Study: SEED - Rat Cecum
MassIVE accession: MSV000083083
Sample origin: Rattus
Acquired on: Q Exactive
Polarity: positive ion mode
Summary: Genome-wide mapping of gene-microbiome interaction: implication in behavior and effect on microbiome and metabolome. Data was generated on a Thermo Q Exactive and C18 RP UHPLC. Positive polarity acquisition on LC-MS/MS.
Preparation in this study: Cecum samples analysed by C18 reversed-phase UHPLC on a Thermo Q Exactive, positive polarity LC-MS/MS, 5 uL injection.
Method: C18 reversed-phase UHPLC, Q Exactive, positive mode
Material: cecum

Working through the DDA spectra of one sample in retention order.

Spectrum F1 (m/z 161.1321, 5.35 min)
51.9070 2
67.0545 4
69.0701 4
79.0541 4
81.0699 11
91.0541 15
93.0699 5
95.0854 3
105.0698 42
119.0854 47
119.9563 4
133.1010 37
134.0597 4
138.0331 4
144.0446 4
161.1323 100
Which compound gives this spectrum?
Ion formula C12H17+; adduct and structure open.
Peak assignments: m/z 67.0545 C5H7+ | m/z 69.0701 C5H9+ | m/z 79.0541 C6H7+ | m/z 81.0699 C6H9+ | m/z 91.0541 C7H7+ | m/z 93.0699 C7H9+ | m/z 95.0854 C7H11+ | m/z 105.0698 C8H9+ | m/z 119.0854 C9H11+ | m/z 133.1010 C10H13+ | m/z 161.1323 precursor

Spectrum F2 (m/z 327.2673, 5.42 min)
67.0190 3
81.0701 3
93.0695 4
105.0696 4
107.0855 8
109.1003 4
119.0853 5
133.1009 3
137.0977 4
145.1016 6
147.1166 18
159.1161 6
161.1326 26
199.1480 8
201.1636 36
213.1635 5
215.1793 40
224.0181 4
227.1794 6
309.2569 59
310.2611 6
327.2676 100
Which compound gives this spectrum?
Ion formula C23H35O+; adduct and structure open. Class: Steroids and steroid derivatives.
Possible structures for C23H34O [M+H]+ (probability): C=C1C=CCC23CCC4C(CCC5CC(O)CCC54C)C2CCC13 (0.07) | C#CC(C)C1CCC2C3CC=C4CC(O)CCC4(C)C3CCC12C (0.06) | CC1CC(O)CC2CCC3=C4CCC5CCCCC5C4=CCC3C12 (0.03) | something else (0.84)
Peak assignments: m/z 81.0701 C6H9+ | m/z 93.0695 C7H9+ | m/z 105.0696 C8H9+ | m/z 107.0855 C8H11+ | m/z 109.1003 C8H13+ | m/z 119.0853 C9H11+ | m/z 133.1009 C10H13+ | m/z 145.1016 C11H13+ | m/z 147.1166 C11H15+ | m/z 159.1161 C12H15+ | m/z 161.1326 C12H17+ | m/z 199.1480 C15H19+ | m/z 201.1636 C15H21+ | m/z 213.1635 C16H21+ | m/z 215.1793 C16H23+ | m/z 227.1794 C17H23+ | m/z 309.2569 C23H33+ | m/z 327.2676 precursor

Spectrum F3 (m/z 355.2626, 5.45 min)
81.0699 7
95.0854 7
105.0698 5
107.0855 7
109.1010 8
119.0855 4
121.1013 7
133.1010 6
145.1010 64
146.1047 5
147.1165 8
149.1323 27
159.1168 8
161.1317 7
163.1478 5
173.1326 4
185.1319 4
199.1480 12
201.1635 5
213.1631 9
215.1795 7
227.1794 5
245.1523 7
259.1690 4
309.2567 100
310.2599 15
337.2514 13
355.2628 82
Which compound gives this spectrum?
Ion formula C24H35O2+; adduct and structure open. Class: Steroids and steroid derivatives.
Peak assignments: m/z 81.0699 C6H9+ | m/z 95.0854 C7H11+ | m/z 105.0698 C8H9+ | m/z 107.0855 C8H11+ | m/z 109.1010 C8H13+ | m/z 119.0855 C9H11+ | m/z 121.1013 C9H13+ | m/z 133.1010 C10H13+ | m/z 145.1010 C11H13+ | m/z 147.1165 C11H15+ | m/z 149.1323 C11H17+ | m/z 159.1168 C12H15+ | m/z 161.1317 C12H17+ | m/z 163.1478 C12H19+ | m/z 173.1326 C13H17+ | m/z 185.1319 C14H17+ | m/z 199.1480 C15H19+ | m/z 201.1635 C15H21+ | m/z 213.1631 C16H21+ | m/z 215.1795 C16H23+ | m/z 227.1794 C17H23+ | m/z 259.1690 C17H23O2+ | m/z 309.2567 C23H33+ | m/z 337.2514 C24H33O+ | m/z 355.2628 precursor

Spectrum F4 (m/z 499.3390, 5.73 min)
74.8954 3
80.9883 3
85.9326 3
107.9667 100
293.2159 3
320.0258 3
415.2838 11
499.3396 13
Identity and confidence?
Unknown.

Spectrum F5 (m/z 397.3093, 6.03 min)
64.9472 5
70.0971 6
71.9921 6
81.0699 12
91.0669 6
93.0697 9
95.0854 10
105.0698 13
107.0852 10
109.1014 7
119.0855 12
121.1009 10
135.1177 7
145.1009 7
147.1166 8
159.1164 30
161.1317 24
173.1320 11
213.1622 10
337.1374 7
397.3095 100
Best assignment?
Ion formula C27H41O2+; adduct and structure open.
Peak assignments: m/z 81.0699 C6H9+ | m/z 93.0697 C7H9+ | m/z 95.0854 C7H11+ | m/z 105.0698 C8H9+ | m/z 107.0852 C8H11+ | m/z 109.1014 C8H13+ | m/z 119.0855 C9H11+ | m/z 121.1009 C9H13+ | m/z 145.1009 C11H13+ | m/z 147.1166 C11H15+ | m/z 159.1164 C12H15+ | m/z 161.1317 C12H17+ | m/z 173.1320 C13H17+ | m/z 397.3095 precursor

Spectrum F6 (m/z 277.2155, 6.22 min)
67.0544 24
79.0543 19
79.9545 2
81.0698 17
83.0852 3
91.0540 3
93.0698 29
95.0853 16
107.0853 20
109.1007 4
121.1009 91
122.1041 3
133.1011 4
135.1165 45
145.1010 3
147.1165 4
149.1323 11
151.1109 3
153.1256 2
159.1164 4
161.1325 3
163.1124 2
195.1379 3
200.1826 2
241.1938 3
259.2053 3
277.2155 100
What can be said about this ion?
Ion formula C18H29O2+; adduct and structure open. Class: Fatty Acyls.
Peak assignments: m/z 67.0544 C5H7+ | m/z 79.0543 C6H7+ | m/z 81.0698 C6H9+ | m/z 93.0698 C7H9+ | m/z 95.0853 C7H11+ | m/z 107.0853 C8H11+ | m/z 109.1007 C8H13+ | m/z 121.1009 C9H13+ | m/z 133.1011 C10H13+ | m/z 135.1165 C10H15+ | m/z 147.1165 C11H15+ | m/z 149.1323 C11H17+ | m/z 277.2155 precursor

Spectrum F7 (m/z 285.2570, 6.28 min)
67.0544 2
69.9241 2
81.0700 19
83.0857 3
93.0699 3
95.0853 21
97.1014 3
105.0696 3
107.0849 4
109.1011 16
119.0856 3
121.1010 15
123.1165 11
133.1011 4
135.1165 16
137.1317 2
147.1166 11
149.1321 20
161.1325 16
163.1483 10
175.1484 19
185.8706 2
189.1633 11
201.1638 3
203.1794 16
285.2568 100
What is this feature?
Ion formula C21H33+; adduct and structure open. Class: Steroids and steroid derivatives.
Possible structures (probability): pregnanediol, CC(O)C1CCC2C3CCC4CC(O)CCC4(C)C3CCC12C as [M+H-2H2O]+ (0.46) | 5alpha-pregnene-3beta-ol, C=CC1CCC2C3CCC4CC(O)CCC4(C)C3CCC12C as [M+H-H2O]+ (0.04) | something else (0.50)
Peak assignments: m/z 67.0544 C5H7+ | m/z 81.0700 C6H9+ | m/z 83.0857 C6H11+ | m/z 93.0699 C7H9+ | m/z 95.0853 C7H11+ | m/z 97.1014 C7H13+ | m/z 105.0696 C8H9+ | m/z 107.0849 C8H11+ | m/z 109.1011 C8H13+ | m/z 119.0856 C9H11+ | m/z 121.1010 C9H13+ | m/z 123.1165 C9H15+ | m/z 133.1011 C10H13+ | m/z 135.1165 C10H15+ | m/z 137.1317 C10H17+ | m/z 147.1166 C11H15+ | m/z 149.1321 C11H17+ | m/z 161.1325 C12H17+ | m/z 163.1483 C12H19+ | m/z 175.1484 C13H19+ | m/z 189.1633 C14H21+ | m/z 201.1638 C15H21+ | m/z 203.1794 C15H23+ | m/z 285.2568 precursor

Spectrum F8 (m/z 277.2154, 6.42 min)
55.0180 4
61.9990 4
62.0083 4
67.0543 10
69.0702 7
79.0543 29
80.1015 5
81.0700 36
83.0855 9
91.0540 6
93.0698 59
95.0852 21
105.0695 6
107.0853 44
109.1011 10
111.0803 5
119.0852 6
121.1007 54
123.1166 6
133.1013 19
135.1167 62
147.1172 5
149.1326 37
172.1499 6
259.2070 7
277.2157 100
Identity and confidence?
Ion formula C18H29O2+; adduct and structure open. Class: Fatty Acyls.
Peak assignments: m/z 55.0180 C3H3O+ | m/z 67.0543 C5H7+ | m/z 69.0702 C5H9+ | m/z 79.0543 C6H7+ | m/z 81.0700 C6H9+ | m/z 83.0855 C6H11+ | m/z 91.0540 C7H7+ | m/z 93.0698 C7H9+ | m/z 95.0852 C7H11+ | m/z 105.0695 C8H9+ | m/z 107.0853 C8H11+ | m/z 109.1011 C8H13+ | m/z 111.0803 C7H11O+ | m/z 119.0852 C9H11+ | m/z 121.1007 C9H13+ | m/z 123.1166 C9H15+ | m/z 133.1013 C10H13+ | m/z 135.1167 C10H15+ | m/z 147.1172 C11H15+ | m/z 149.1326 C11H17+ | m/z 277.2157 precursor

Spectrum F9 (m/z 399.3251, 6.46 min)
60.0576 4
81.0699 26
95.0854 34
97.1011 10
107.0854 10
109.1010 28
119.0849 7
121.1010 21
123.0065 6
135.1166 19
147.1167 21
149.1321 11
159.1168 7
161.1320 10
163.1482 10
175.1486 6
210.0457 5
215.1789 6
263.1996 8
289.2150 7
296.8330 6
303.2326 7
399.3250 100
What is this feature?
Ion formula C27H43O2+; adduct and structure open. Class: Steroids and steroid derivatives.
Peak assignments: m/z 81.0699 C6H9+ | m/z 95.0854 C7H11+ | m/z 97.1011 C7H13+ | m/z 107.0854 C8H11+ | m/z 109.1010 C8H13+ | m/z 119.0849 C9H11+ | m/z 121.1010 C9H13+ | m/z 135.1166 C10H15+ | m/z 147.1167 C11H15+ | m/z 149.1321 C11H17+ | m/z 159.1168 C12H15+ | m/z 161.1320 C12H17+ | m/z 163.1482 C12H19+ | m/z 175.1486 C13H19+ | m/z 215.1789 C16H23+ | m/z 263.1996 C17H27O2+ | m/z 289.2150 C19H29O2+ | m/z 303.2326 C20H31O2+ | m/z 399.3250 precursor

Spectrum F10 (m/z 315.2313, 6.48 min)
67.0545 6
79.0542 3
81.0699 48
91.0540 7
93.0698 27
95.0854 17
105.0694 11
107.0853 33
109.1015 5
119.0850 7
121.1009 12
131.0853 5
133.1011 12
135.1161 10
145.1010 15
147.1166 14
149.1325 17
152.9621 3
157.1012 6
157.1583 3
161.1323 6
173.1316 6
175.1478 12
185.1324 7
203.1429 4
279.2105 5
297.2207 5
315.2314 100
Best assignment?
Ion formula C21H31O2+; adduct and structure open. Class: Steroids and steroid derivatives.
Peak assignments: m/z 67.0545 C5H7+ | m/z 79.0542 C6H7+ | m/z 81.0699 C6H9+ | m/z 91.0540 C7H7+ | m/z 93.0698 C7H9+ | m/z 95.0854 C7H11+ | m/z 105.0694 C8H9+ | m/z 107.0853 C8H11+ | m/z 109.1015 C8H13+ | m/z 119.0850 C9H11+ | m/z 121.1009 C9H13+ | m/z 131.0853 C10H11+ | m/z 133.1011 C10H13+ | m/z 135.1161 C10H15+ | m/z 145.1010 C11H13+ | m/z 147.1166 C11H15+ | m/z 149.1325 C11H17+ | m/z 157.1012 C12H13+ | m/z 157.1583 C10H21O+ | m/z 161.1323 C12H17+ | m/z 173.1316 C13H17+ | m/z 175.1478 C13H19+ | m/z 185.1324 C14H17+ | m/z 203.1429 C14H19O+ | m/z 279.2105 C21H27+ | m/z 297.2207 C21H29O+ | m/z 315.2314 precursor

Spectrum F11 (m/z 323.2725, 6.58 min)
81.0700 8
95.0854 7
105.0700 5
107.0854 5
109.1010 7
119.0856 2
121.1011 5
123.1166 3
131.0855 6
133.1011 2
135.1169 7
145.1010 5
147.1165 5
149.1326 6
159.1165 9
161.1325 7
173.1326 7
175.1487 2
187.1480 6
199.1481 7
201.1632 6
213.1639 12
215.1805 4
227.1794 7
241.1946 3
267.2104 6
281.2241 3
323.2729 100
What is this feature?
Ion formula C24H35+; adduct and structure open.
Peak assignments: m/z 81.0700 C6H9+ | m/z 95.0854 C7H11+ | m/z 105.0700 C8H9+ | m/z 107.0854 C8H11+ | m/z 109.1010 C8H13+ | m/z 119.0856 C9H11+ | m/z 121.1011 C9H13+ | m/z 123.1166 C9H15+ | m/z 131.0855 C10H11+ | m/z 133.1011 C10H13+ | m/z 135.1169 C10H15+ | m/z 145.1010 C11H13+ | m/z 147.1165 C11H15+ | m/z 149.1326 C11H17+ | m/z 159.1165 C12H15+ | m/z 161.1325 C12H17+ | m/z 173.1326 C13H17+ | m/z 175.1487 C13H19+ | m/z 187.1480 C14H19+ | m/z 199.1481 C15H19+ | m/z 201.1632 C15H21+ | m/z 213.1639 C16H21+ | m/z 227.1794 C17H23+ | m/z 241.1946 C18H25+ | m/z 267.2104 C20H27+ | m/z 323.2729 precursor

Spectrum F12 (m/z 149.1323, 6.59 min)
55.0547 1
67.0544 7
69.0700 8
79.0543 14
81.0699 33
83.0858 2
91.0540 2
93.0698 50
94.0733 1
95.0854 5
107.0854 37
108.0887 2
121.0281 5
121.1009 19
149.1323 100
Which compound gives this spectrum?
Ion formula C11H17+; adduct and structure open.
Peak assignments: m/z 67.0544 C5H7+ | m/z 69.0700 C5H9+ | m/z 79.0543 C6H7+ | m/z 81.0699 C6H9+ | m/z 93.0698 C7H9+ | m/z 95.0854 C7H11+ | m/z 107.0854 C8H11+ | m/z 121.1009 C9H13+ | m/z 149.1323 precursor

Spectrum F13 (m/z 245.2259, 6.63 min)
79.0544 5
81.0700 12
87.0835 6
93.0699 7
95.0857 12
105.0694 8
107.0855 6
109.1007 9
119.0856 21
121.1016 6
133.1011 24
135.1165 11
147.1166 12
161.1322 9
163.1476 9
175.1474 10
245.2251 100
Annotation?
Ion formula C18H29+; adduct and structure open.
Peak assignments: m/z 79.0544 C6H7+ | m/z 81.0700 C6H9+ | m/z 93.0699 C7H9+ | m/z 95.0857 C7H11+ | m/z 105.0694 C8H9+ | m/z 107.0855 C8H11+ | m/z 109.1007 C8H13+ | m/z 119.0856 C9H11+ | m/z 121.1016 C9H13+ | m/z 133.1011 C10H13+ | m/z 135.1165 C10H15+ | m/z 147.1166 C11H15+ | m/z 161.1322 C12H17+ | m/z 163.1476 C12H19+ | m/z 175.1474 C13H19+ | m/z 245.2251 precursor

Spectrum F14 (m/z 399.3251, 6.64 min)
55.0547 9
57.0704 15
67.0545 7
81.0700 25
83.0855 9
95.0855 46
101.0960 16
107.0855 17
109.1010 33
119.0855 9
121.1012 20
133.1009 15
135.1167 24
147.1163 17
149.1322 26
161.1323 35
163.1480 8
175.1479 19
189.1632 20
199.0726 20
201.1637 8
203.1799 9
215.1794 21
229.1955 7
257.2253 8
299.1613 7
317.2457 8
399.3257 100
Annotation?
Likely formula C27H46O4 ([M+H-2H2O]+, ion C27H43O2+). Class: Steroids and steroid derivatives.
Possible structures (probability): 3beta,7beta-Dihydroxy-5beta-cholestan-26-oic acid, CC(CCCC(C)C1CCC2C3C(O)CC4CC(O)CCC4(C)C3CCC12C)C(=O)O as [M+H-2H2O]+ (0.21) | 3-hydroxy-5-cholestenoic acid, CC(CCCC(C)C1CCC2C3CC=C4CC(O)CCC4(C)C3CCC12C)C(=O)O as [M+H-H2O]+ (0.20) | something else (0.59)
Peak assignments: m/z 55.0547 C4H7+ | m/z 57.0704 C4H9+ | m/z 67.0545 C5H7+ | m/z 81.0700 C6H9+ | m/z 83.0855 C6H11+ | m/z 95.0855 C7H11+ | m/z 101.0960 C6H13O+ | m/z 107.0855 C8H11+ | m/z 109.1010 C8H13+ | m/z 119.0855 C9H11+ | m/z 121.1012 C9H13+ | m/z 133.1009 C10H13+ | m/z 135.1167 C10H15+ | m/z 147.1163 C11H15+ | m/z 149.1322 C11H17+ | m/z 161.1323 C12H17+ | m/z 163.1480 C12H19+ | m/z 175.1479 C13H19+ | m/z 189.1632 C14H21+ | m/z 201.1637 C15H21+ | m/z 203.1799 C15H23+ | m/z 215.1794 C16H23+ | m/z 229.1955 C17H25+ | m/z 257.2253 C19H29+ | m/z 399.3257 precursor

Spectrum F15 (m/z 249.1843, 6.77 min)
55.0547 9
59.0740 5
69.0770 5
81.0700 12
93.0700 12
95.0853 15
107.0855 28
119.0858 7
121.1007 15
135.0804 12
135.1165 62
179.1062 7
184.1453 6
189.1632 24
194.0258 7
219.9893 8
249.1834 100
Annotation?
Ion formula C16H25O2+; adduct and structure open.
Peak assignments: m/z 55.0547 C4H7+ | m/z 81.0700 C6H9+ | m/z 93.0700 C7H9+ | m/z 95.0853 C7H11+ | m/z 107.0855 C8H11+ | m/z 119.0858 C9H11+ | m/z 121.1007 C9H13+ | m/z 135.0804 C9H11O+ | m/z 135.1165 C10H15+ | m/z 179.1062 C11H15O2+ | m/z 189.1632 C14H21+ | m/z 249.1834 precursor

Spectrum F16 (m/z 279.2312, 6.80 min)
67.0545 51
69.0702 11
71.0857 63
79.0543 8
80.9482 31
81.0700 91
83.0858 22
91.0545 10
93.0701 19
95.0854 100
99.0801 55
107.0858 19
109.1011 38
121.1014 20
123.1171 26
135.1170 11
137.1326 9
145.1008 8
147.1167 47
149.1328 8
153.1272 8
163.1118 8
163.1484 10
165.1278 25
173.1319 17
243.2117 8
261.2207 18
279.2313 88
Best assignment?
Ion formula C18H31O2+; adduct and structure open. Class: Fatty Acyls.
Peak assignments: m/z 67.0545 C5H7+ | m/z 69.0702 C5H9+ | m/z 71.0857 C5H11+ | m/z 79.0543 C6H7+ | m/z 81.0700 C6H9+ | m/z 83.0858 C6H11+ | m/z 91.0545 C7H7+ | m/z 93.0701 C7H9+ | m/z 95.0854 C7H11+ | m/z 99.0801 C6H11O+ | m/z 107.0858 C8H11+ | m/z 109.1011 C8H13+ | m/z 121.1014 C9H13+ | m/z 123.1171 C9H15+ | m/z 135.1170 C10H15+ | m/z 137.1326 C10H17+ | m/z 145.1008 C11H13+ | m/z 147.1167 C11H15+ | m/z 149.1328 C11H17+ | m/z 153.1272 C10H17O+ | m/z 163.1118 C11H15O+ | m/z 163.1484 C12H19+ | m/z 165.1278 C11H17O+ | m/z 261.2207 C18H29O+ | m/z 279.2313 precursor

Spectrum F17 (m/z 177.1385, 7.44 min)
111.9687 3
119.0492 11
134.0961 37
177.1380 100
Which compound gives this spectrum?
Likely formula C11H16N2 ([M+H]+, ion C11H17N2+).
Possible structures for C11H16N2 [M+H]+ (probability): 1-(3-Methylphenyl)piperazine, Cc1cccc(N2CCNCC2)c1 (0.18) | something else (0.82)
Peak assignments: m/z 134.0961 C9H12N+ | m/z 177.1380 precursor

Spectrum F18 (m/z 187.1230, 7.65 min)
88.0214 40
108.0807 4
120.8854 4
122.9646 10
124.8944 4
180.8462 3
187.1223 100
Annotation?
No confident match or formula.

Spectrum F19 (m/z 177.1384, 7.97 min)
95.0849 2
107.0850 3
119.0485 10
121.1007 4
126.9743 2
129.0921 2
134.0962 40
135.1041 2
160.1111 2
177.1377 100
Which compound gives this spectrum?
Likely formula C11H16N2 ([M+H]+, ion C11H17N2+).
Possible structures for C11H16N2 [M+H]+ (probability): 1-(3-Methylphenyl)piperazine, Cc1cccc(N2CCNCC2)c1 (0.20) | 1-(4-methylphenyl)piperazine, Cc1ccc(N2CCNCC2)cc1 (0.05) | Ortho-Methylphenylpiperazine, Cc1ccccc1N1CCNCC1 (0.03) | 1-methyl-3-phenylpiperazine, CN1CCNC(c2ccccc2)C1 (0.03) | something else (0.69)
Peak assignments: m/z 95.0849 C7H11+ | m/z 107.0850 C8H11+ | m/z 121.1007 C9H13+ | m/z 134.0962 C9H12N+ | m/z 160.1111 C11H14N+ | m/z 177.1377 precursor

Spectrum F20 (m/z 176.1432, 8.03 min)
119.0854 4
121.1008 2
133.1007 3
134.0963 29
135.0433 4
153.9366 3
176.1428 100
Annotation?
Ion formula C12H18N+; adduct and structure open.
Peak assignments: m/z 119.0854 C9H11+ | m/z 121.1008 C9H13+ | m/z 133.1007 C10H13+ | m/z 134.0963 C9H12N+ | m/z 176.1428 precursor
